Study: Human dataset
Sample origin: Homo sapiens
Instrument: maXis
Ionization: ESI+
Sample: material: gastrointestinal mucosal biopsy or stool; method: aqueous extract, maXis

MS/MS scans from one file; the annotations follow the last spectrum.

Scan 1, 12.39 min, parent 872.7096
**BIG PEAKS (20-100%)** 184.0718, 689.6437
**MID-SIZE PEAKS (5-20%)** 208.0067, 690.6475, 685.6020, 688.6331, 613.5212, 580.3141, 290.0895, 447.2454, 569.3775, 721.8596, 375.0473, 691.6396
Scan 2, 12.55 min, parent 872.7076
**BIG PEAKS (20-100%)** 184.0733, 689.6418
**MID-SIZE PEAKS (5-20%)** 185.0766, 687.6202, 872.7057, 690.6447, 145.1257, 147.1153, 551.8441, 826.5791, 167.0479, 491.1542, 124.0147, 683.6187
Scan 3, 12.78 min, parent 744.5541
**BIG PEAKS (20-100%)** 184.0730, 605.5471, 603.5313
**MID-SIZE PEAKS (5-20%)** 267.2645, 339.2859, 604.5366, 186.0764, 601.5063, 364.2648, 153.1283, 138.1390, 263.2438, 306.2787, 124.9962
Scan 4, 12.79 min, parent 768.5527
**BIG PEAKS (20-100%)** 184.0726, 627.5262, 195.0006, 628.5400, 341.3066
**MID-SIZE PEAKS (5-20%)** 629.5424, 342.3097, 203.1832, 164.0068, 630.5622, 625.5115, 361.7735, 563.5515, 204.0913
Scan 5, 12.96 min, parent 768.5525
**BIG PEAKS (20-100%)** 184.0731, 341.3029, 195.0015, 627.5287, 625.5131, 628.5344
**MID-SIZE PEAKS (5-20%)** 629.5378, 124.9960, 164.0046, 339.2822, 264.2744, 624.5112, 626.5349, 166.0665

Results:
1 (872.7096): phosphatidylcholine; PC 42:1; C50H98NO8P; [M+H]+. Only the total of carbons and double bonds is known.
Assigned peaks: 184.0718 C5H15NO4P+ | 689.6437 C45H85O4+
2 (872.7076): Lipid: PC 42:1 (C50H98NO8P, [M+H]+).
Assigned peaks: 124.0147 C2H7NO3P+ | 147.1153 C11H15+ | 167.0479 C12H7O+ | 184.0733 C5H15NO4P+ | 689.6418 C45H85O4+ | 872.7057 precursor
3 (744.5541): Composition C41H79NO8P+; not identified further. Class: Glycerophospholipids. Confidence 0.94.
Assigned peaks: 153.1283 C10H17O+ | 184.0730 C5H15NO4P+ | 186.0764 C8H12NO4+ | 306.2787 C20H36NO+ | 339.2859 C21H39O3+ | 364.2648 C25H34NO+ | 603.5313 C39H71O4+ | 604.5366 C35H75NO4P+ | 605.5471 C39H73O4+
4 (768.5527): Composition C43H79NO8P+; not identified further. Class: Glycerophospholipids.
Assigned peaks: 184.0726 C5H15NO4P+ | 563.5515 C41H71+ | 628.5400 C37H75NO4P+
5 (768.5525): Composition C43H79NO8P+; not identified further. Class: Glycerophospholipids. Confidence 0.96.
Assigned peaks: 184.0731 C5H15NO4P+ | 341.3029 C21H41O3+ | 624.5112 C37H71NO4P+
